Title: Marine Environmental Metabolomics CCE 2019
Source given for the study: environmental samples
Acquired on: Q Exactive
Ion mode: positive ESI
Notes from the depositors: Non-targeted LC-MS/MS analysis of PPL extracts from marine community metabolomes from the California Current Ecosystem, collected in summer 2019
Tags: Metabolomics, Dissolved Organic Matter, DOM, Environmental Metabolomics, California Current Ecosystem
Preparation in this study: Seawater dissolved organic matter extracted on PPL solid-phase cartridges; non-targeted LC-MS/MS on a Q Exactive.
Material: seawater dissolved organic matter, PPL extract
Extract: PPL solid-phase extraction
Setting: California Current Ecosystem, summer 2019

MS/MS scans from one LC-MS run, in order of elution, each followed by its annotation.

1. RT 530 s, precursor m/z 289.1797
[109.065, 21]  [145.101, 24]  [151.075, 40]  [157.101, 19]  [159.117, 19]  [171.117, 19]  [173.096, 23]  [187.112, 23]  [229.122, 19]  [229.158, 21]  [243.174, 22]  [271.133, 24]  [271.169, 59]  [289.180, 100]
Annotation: Composition C18H25O3+; not identified further.
Peak formulas, by exact mass: 109.065 = C7H9O+ | 151.075 = C9H11O2+ | 157.101 = C12H13+ | 159.117 = C12H15+ | 171.117 = C13H15+ | 173.096 = C12H13O+ | 187.112 = C13H15O+ | 229.122 = C15H17O2+ | 243.174 = C17H23O+ | 271.169 = C18H23O2+ | 289.180 = C18H25O3+ precursor

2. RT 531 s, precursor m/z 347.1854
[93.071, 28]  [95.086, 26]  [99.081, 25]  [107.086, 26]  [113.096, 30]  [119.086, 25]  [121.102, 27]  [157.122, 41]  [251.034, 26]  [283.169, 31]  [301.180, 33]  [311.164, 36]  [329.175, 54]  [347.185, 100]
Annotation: Composition C20H27O5+; not identified further.
Peak formulas, by exact mass: 93.071 = C7H9+ | 95.086 = C7H11+ | 99.081 = C6H11O+ | 107.086 = C8H11+ | 113.096 = C7H13O+ | 119.086 = C9H11+ | 121.102 = C9H13+ | 157.122 = C9H17O2+ | 283.169 = C19H23O2+ | 301.180 = C19H25O3+ | 311.164 = C20H23O3+ | 329.175 = C20H25O4+ | 347.185 = C20H27O5+ precursor

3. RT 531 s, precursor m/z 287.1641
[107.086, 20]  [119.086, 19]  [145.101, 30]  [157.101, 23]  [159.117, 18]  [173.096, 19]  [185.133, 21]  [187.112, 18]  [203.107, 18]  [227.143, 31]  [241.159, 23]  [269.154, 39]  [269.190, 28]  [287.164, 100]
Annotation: Composition C18H23O3+; not identified further.
Peak formulas, by exact mass: 107.086 = C8H11+ | 119.086 = C9H11+ | 157.101 = C12H13+ | 159.117 = C12H15+ | 173.096 = C12H13O+ | 185.133 = C14H17+ | 187.112 = C13H15O+ | 203.107 = C13H15O2+ | 227.143 = C16H19O+ | 241.159 = C17H21O+ | 269.154 = C18H21O2+ | 287.164 = C18H23O3+ precursor

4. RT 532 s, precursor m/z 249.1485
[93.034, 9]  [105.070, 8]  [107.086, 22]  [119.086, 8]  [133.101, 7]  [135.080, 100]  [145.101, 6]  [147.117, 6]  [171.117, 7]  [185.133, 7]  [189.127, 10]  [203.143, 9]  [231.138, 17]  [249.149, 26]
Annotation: Composition C15H21O3+; not identified further. Class: Prenol lipids.
Peak formulas, by exact mass: 93.034 = C6H5O+ | 105.070 = C8H9+ | 107.086 = C8H11+ | 119.086 = C9H11+ | 135.080 = C9H11O+ | 147.117 = C11H15+ | 171.117 = C13H15+ | 185.133 = C14H17+ | 189.127 = C13H17O+ | 203.143 = C14H19O+ | 231.138 = C15H19O2+ | 249.149 = C15H21O3+ precursor

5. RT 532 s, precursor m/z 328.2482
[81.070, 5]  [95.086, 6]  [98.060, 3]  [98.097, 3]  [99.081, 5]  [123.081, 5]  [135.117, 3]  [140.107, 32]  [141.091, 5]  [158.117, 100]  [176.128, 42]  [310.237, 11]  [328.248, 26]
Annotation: Level 3: C18H33NO4 | [M+H]+ | CC(C)CC1NC(=O)CCCCCCCC(C)OC(=O)CC1O or isomer.
Peak formulas, by exact mass: 123.081 = C8H11O+ | 135.117 = C10H15+ | 140.107 = C8H14NO+ | 158.117 = C8H16NO2+ | 176.128 = C8H18NO3+ | 328.248 = C18H34NO4+ precursor

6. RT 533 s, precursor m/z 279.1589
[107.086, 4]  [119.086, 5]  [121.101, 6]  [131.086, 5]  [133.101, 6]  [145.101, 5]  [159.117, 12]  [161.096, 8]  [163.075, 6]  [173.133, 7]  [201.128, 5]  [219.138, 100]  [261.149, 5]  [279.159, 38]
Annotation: Likely formula C16H22O4 ([M+H]+, ion C16H23O4+).
Peak formulas, by exact mass: 107.086 = C8H11+ | 119.086 = C9H11+ | 121.101 = C9H13+ | 131.086 = C10H11+ | 159.117 = C12H15+ | 161.096 = C11H13O+ | 163.075 = C10H11O2+ | 173.133 = C13H17+ | 201.128 = C14H17O+ | 219.138 = C14H19O2+ | 261.149 = C16H21O3+ | 279.159 = C16H23O4+ precursor

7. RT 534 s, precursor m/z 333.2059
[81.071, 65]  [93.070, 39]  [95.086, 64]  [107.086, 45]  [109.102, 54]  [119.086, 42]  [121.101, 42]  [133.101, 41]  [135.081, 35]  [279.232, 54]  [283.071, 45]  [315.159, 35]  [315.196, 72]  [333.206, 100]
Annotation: Composition C20H29O4+; not identified further.
Peak formulas, by exact mass: 81.071 = C6H9+ | 93.070 = C7H9+ | 95.086 = C7H11+ | 107.086 = C8H11+ | 109.102 = C8H13+ | 119.086 = C9H11+ | 121.101 = C9H13+ | 135.081 = C9H11O+ | 315.196 = C20H27O3+ | 333.206 = C20H29O4+ precursor

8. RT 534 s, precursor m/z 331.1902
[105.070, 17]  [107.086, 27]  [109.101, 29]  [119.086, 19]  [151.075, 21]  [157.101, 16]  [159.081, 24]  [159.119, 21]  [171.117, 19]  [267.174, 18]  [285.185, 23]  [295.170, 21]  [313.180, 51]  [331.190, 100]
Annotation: Composition C20H27O4+; not identified further.
Peak formulas, by exact mass: 105.070 = C8H9+ | 107.086 = C8H11+ | 109.101 = C8H13+ | 119.086 = C9H11+ | 151.075 = C9H11O2+ | 157.101 = C12H13+ | 159.081 = C11H11O+ | 171.117 = C13H15+ | 267.174 = C19H23O+ | 285.185 = C19H25O2+ | 295.170 = C20H23O2+ | 313.180 = C20H25O3+ | 331.190 = C20H27O4+ precursor

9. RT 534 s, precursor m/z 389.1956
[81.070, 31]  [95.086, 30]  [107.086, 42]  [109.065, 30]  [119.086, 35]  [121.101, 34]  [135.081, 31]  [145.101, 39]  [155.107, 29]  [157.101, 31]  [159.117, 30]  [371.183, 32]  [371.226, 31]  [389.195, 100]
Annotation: Composition C22H29O6+; not identified further.
Peak formulas, by exact mass: 81.070 = C6H9+ | 95.086 = C7H11+ | 107.086 = C8H11+ | 109.065 = C7H9O+ | 119.086 = C9H11+ | 121.101 = C9H13+ | 135.081 = C9H11O+ | 155.107 = C9H15O2+ | 157.101 = C12H13+ | 159.117 = C12H15+ | 389.195 = C22H29O6+ precursor

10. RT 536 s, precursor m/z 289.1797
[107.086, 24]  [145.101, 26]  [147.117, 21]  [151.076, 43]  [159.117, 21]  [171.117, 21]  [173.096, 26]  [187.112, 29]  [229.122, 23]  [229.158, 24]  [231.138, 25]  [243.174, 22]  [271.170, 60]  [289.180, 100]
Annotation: Composition C18H25O3+; not identified further.
Peak formulas, by exact mass: 107.086 = C8H11+ | 147.117 = C11H15+ | 151.076 = C9H11O2+ | 159.117 = C12H15+ | 171.117 = C13H15+ | 173.096 = C12H13O+ | 187.112 = C13H15O+ | 229.122 = C15H17O2+ | 229.158 = C16H21O+ | 231.138 = C15H19O2+ | 243.174 = C17H23O+ | 271.170 = C18H23O2+ | 289.180 = C18H25O3+ precursor

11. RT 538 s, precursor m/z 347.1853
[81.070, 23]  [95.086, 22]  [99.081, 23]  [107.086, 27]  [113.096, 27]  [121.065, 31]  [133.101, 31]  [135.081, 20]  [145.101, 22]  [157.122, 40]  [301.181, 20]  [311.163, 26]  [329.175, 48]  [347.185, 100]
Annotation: Composition C20H27O5+; not identified further.
Peak formulas, by exact mass: 81.070 = C6H9+ | 95.086 = C7H11+ | 99.081 = C6H11O+ | 107.086 = C8H11+ | 113.096 = C7H13O+ | 121.065 = C8H9O+ | 135.081 = C9H11O+ | 157.122 = C9H17O2+ | 301.181 = C19H25O3+ | 329.175 = C20H25O4+ | 347.185 = C20H27O5+ precursor

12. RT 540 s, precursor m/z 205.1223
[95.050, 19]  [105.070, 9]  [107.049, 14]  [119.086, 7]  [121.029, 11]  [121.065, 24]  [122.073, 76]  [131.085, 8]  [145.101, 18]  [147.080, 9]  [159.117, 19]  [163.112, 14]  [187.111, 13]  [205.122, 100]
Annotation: Composition C13H17O2+; not identified further.
Peak formulas, by exact mass: 95.050 = C6H7O+ | 105.070 = C8H9+ | 107.049 = C7H7O+ | 119.086 = C9H11+ | 121.029 = C7H5O2+ | 121.065 = C8H9O+ | 122.073 = C8H10O+• | 131.085 = C10H11+ | 147.080 = C10H11O+ | 159.117 = C12H15+ | 163.112 = C11H15O+ | 187.111 = C13H15O+ | 205.122 = C13H17O2+ precursor

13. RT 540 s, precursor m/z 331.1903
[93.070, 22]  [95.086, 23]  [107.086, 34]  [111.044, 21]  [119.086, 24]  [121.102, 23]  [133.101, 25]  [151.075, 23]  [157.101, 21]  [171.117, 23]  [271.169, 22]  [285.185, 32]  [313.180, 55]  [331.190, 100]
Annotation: Composition C20H27O4+; not identified further.
Peak formulas, by exact mass: 93.070 = C7H9+ | 95.086 = C7H11+ | 107.086 = C8H11+ | 111.044 = C6H7O2+ | 119.086 = C9H11+ | 121.102 = C9H13+ | 151.075 = C9H11O2+ | 157.101 = C12H13+ | 171.117 = C13H15+ | 271.169 = C18H23O2+ | 285.185 = C19H25O2+ | 313.180 = C20H25O3+ | 331.190 = C20H27O4+ precursor

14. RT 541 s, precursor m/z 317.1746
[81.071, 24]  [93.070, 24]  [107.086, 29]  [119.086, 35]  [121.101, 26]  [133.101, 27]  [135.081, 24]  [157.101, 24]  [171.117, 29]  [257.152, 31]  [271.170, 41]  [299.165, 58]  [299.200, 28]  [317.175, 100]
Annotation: Composition C19H25O4+; not identified further.
Peak formulas, by exact mass: 81.071 = C6H9+ | 93.070 = C7H9+ | 107.086 = C8H11+ | 119.086 = C9H11+ | 121.101 = C9H13+ | 135.081 = C9H11O+ | 157.101 = C12H13+ | 171.117 = C13H15+ | 271.170 = C18H23O2+ | 299.165 = C19H23O3+ | 317.175 = C19H25O4+ precursor

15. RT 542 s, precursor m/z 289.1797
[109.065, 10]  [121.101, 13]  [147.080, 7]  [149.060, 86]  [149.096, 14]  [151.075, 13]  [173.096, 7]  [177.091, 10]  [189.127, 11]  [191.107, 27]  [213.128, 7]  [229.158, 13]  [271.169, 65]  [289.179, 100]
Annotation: Likely formula C18H24O3 ([M+H]+, ion C18H25O3+).
Peak formulas, by exact mass: 109.065 = C7H9O+ | 121.101 = C9H13+ | 147.080 = C10H11O+ | 149.060 = C9H9O2+ | 149.096 = C10H13O+ | 151.075 = C9H11O2+ | 173.096 = C12H13O+ | 177.091 = C11H13O2+ | 189.127 = C13H17O+ | 191.107 = C12H15O2+ | 213.128 = C15H17O+ | 229.158 = C16H21O+ | 271.169 = C18H23O2+ | 289.179 = C18H25O3+ precursor

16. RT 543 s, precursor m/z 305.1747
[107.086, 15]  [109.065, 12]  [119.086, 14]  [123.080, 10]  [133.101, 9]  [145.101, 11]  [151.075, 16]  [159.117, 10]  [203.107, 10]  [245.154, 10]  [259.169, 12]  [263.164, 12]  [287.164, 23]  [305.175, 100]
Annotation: Composition C18H25O4+; not identified further.
Peak formulas, by exact mass: 107.086 = C8H11+ | 109.065 = C7H9O+ | 119.086 = C9H11+ | 123.080 = C8H11O+ | 151.075 = C9H11O2+ | 159.117 = C12H15+ | 203.107 = C13H15O2+ | 245.154 = C16H21O2+ | 259.169 = C17H23O2+ | 263.164 = C16H23O3+ | 287.164 = C18H23O3+ | 305.175 = C18H25O4+ precursor

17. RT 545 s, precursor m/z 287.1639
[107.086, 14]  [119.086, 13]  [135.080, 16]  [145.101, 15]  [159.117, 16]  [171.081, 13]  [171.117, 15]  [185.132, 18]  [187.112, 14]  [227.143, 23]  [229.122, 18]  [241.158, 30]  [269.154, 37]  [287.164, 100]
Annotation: Composition C18H23O3+; not identified further.
Peak formulas, by exact mass: 107.086 = C8H11+ | 119.086 = C9H11+ | 135.080 = C9H11O+ | 159.117 = C12H15+ | 171.081 = C12H11O+ | 171.117 = C13H15+ | 185.132 = C14H17+ | 187.112 = C13H15O+ | 227.143 = C16H19O+ | 229.122 = C15H17O2+ | 241.158 = C17H21O+ | 269.154 = C18H21O2+ | 287.164 = C18H23O3+ precursor

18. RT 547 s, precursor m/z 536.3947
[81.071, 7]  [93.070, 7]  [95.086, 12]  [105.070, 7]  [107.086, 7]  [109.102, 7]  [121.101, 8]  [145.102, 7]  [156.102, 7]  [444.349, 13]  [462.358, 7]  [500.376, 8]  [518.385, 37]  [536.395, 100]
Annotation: Composition C31H54NO6+; not identified further.
Peak formulas, by exact mass: 81.071 = C6H9+ | 93.070 = C7H9+ | 95.086 = C7H11+ | 105.070 = C8H9+ | 107.086 = C8H11+ | 109.102 = C8H13+ | 121.101 = C9H13+ | 156.102 = C8H14NO2+ | 444.349 = C28H46NO3+ | 462.358 = C28H48NO4+ | 500.376 = C31H50NO4+ | 518.385 = C31H52NO5+ | 536.395 = C31H54NO6+ precursor

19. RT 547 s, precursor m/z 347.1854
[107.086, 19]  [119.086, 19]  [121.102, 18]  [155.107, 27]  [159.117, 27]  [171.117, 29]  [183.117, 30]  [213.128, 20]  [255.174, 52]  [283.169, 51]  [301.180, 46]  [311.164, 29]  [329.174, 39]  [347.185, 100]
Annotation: Composition C20H27O5+; not identified further.
Peak formulas, by exact mass: 107.086 = C8H11+ | 119.086 = C9H11+ | 121.102 = C9H13+ | 155.107 = C9H15O2+ | 159.117 = C12H15+ | 171.117 = C13H15+ | 183.117 = C14H15+ | 213.128 = C15H17O+ | 255.174 = C18H23O+ | 283.169 = C19H23O2+ | 301.180 = C19H25O3+ | 329.174 = C20H25O4+ | 347.185 = C20H27O5+ precursor

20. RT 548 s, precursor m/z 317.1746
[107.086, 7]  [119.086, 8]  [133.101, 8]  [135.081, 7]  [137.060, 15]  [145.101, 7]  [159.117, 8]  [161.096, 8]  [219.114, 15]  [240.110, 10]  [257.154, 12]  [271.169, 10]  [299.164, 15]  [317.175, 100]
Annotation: Composition C19H25O4+; not identified further.
Peak formulas, by exact mass: 107.086 = C8H11+ | 119.086 = C9H11+ | 135.081 = C9H11O+ | 137.060 = C8H9O2+ | 159.117 = C12H15+ | 161.096 = C11H13O+ | 257.154 = C17H21O2+ | 271.169 = C18H23O2+ | 299.164 = C19H23O3+ | 317.175 = C19H25O4+ precursor

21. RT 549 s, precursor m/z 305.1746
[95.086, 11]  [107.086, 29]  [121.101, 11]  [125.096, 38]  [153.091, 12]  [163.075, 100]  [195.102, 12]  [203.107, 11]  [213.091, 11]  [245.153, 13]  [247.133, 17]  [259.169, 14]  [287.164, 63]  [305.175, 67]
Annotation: Composition C18H25O4+; not identified further.
Peak formulas, by exact mass: 95.086 = C7H11+ | 107.086 = C8H11+ | 121.101 = C9H13+ | 125.096 = C8H13O+ | 153.091 = C9H13O2+ | 163.075 = C10H11O2+ | 195.102 = C11H15O3+ | 203.107 = C13H15O2+ | 245.153 = C16H21O2+ | 247.133 = C15H19O3+ | 259.169 = C17H23O2+ | 287.164 = C18H23O3+ | 305.175 = C18H25O4+ precursor

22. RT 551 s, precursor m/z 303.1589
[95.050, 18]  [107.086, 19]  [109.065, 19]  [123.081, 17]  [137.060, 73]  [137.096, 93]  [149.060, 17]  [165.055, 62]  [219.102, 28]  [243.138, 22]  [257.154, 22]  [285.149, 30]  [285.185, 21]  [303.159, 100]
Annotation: Composition C18H23O4+; not identified further.
Peak formulas, by exact mass: 95.050 = C6H7O+ | 107.086 = C8H11+ | 109.065 = C7H9O+ | 123.081 = C8H11O+ | 137.060 = C8H9O2+ | 137.096 = C9H13O+ | 149.060 = C9H9O2+ | 165.055 = C9H9O3+ | 219.102 = C13H15O3+ | 243.138 = C16H19O2+ | 257.154 = C17H21O2+ | 285.149 = C18H21O3+ | 303.159 = C18H23O4+ precursor

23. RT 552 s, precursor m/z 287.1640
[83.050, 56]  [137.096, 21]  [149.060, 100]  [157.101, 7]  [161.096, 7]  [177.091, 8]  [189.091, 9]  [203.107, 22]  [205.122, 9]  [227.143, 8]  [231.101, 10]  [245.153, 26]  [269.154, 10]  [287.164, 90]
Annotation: Composition C18H23O3+; not identified further.
Peak formulas, by exact mass: 83.050 = C5H7O+ | 137.096 = C9H13O+ | 149.060 = C9H9O2+ | 157.101 = C12H13+ | 161.096 = C11H13O+ | 177.091 = C11H13O2+ | 189.091 = C12H13O2+ | 203.107 = C13H15O2+ | 205.122 = C13H17O2+ | 227.143 = C16H19O+ | 231.101 = C14H15O3+ | 245.153 = C16H21O2+ | 269.154 = C18H21O2+ | 287.164 = C18H23O3+ precursor

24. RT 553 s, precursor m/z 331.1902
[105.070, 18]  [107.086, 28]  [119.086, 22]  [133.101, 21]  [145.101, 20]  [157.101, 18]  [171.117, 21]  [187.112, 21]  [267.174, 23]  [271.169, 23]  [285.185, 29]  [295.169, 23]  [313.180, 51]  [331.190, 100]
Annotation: Composition C20H27O4+; not identified further.
Peak formulas, by exact mass: 105.070 = C8H9+ | 107.086 = C8H11+ | 119.086 = C9H11+ | 157.101 = C12H13+ | 171.117 = C13H15+ | 187.112 = C13H15O+ | 267.174 = C19H23O+ | 271.169 = C18H23O2+ | 285.185 = C19H25O2+ | 295.169 = C20H23O2+ | 313.180 = C20H25O3+ | 331.190 = C20H27O4+ precursor

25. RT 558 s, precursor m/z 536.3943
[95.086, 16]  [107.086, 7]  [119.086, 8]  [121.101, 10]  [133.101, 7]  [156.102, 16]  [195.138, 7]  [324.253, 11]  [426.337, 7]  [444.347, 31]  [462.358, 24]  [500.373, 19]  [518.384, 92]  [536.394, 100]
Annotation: Composition C31H54NO6+; not identified further.
Peak formulas, by exact mass: 95.086 = C7H11+ | 107.086 = C8H11+ | 119.086 = C9H11+ | 121.101 = C9H13+ | 156.102 = C8H14NO2+ | 195.138 = C12H19O2+ | 324.253 = C19H34NO3+ | 426.337 = C28H44NO2+ | 444.347 = C28H46NO3+ | 462.358 = C28H48NO4+ | 500.373 = C31H50NO4+ | 518.384 = C31H52NO5+ | 536.394 = C31H54NO6+ precursor

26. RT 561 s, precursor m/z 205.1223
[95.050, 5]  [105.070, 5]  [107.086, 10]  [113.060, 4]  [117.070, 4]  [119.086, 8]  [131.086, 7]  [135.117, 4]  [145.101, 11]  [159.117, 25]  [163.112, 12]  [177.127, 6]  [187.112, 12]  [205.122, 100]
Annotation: Composition C13H17O2+; not identified further.
Peak formulas, by exact mass: 95.050 = C6H7O+ | 105.070 = C8H9+ | 107.086 = C8H11+ | 113.060 = C6H9O2+ | 117.070 = C9H9+ | 119.086 = C9H11+ | 131.086 = C10H11+ | 135.117 = C10H15+ | 159.117 = C12H15+ | 163.112 = C11H15O+ | 177.127 = C12H17O+ | 187.112 = C13H15O+ | 205.122 = C13H17O2+ precursor

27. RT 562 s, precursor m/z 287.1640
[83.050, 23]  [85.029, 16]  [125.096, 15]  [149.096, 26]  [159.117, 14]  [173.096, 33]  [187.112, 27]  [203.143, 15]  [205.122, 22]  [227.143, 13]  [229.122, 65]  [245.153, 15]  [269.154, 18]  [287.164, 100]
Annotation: Composition C18H23O3+; not identified further.
Peak formulas, by exact mass: 83.050 = C5H7O+ | 85.029 = C4H5O2+ | 125.096 = C8H13O+ | 149.096 = C10H13O+ | 159.117 = C12H15+ | 173.096 = C12H13O+ | 187.112 = C13H15O+ | 203.143 = C14H19O+ | 205.122 = C13H17O2+ | 227.143 = C16H19O+ | 229.122 = C15H17O2+ | 245.153 = C16H21O2+ | 269.154 = C18H21O2+ | 287.164 = C18H23O3+ precursor

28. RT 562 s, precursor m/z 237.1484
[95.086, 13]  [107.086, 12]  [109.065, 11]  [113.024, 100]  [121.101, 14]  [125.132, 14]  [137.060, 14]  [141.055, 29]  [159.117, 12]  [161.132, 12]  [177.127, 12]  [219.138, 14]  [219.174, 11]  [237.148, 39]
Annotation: Composition C14H21O3+; not identified further.
Peak formulas, by exact mass: 95.086 = C7H11+ | 107.086 = C8H11+ | 109.065 = C7H9O+ | 113.024 = C5H5O3+ | 121.101 = C9H13+ | 125.132 = C9H17+ | 137.060 = C8H9O2+ | 141.055 = C7H9O3+ | 159.117 = C12H15+ | 161.132 = C12H17+ | 177.127 = C12H17O+ | 219.138 = C14H19O2+ | 237.148 = C14H21O3+ precursor

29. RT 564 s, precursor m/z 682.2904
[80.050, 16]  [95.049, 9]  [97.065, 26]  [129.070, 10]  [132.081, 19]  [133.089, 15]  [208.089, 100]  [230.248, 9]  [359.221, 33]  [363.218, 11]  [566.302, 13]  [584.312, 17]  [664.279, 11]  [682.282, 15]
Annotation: Best formula C33H49NO10P2 as [M+H]+; not identified further.
Peak formulas, by exact mass: 80.050 = C5H6N+ | 95.049 = C6H7O+ | 97.065 = C6H9O+ | 129.070 = C10H9+ | 132.081 = C9H10N+ | 230.248 = C14H32NO+ | 359.221 = C15H36O7P+ | 363.218 = C21H31O5+ | 664.279 = C33H48NO9P2+

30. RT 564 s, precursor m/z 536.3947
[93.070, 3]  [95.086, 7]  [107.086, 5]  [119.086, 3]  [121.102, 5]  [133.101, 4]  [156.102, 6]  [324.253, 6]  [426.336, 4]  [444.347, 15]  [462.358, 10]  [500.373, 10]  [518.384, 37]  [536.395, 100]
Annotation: Composition C31H54NO6+; not identified further.
Peak formulas, by exact mass: 93.070 = C7H9+ | 95.086 = C7H11+ | 107.086 = C8H11+ | 119.086 = C9H11+ | 121.102 = C9H13+ | 156.102 = C8H14NO2+ | 324.253 = C19H34NO3+ | 426.336 = C28H44NO2+ | 444.347 = C28H46NO3+ | 462.358 = C28H48NO4+ | 500.373 = C31H50NO4+ | 518.384 = C31H52NO5+ | 536.395 = C31H54NO6+ precursor
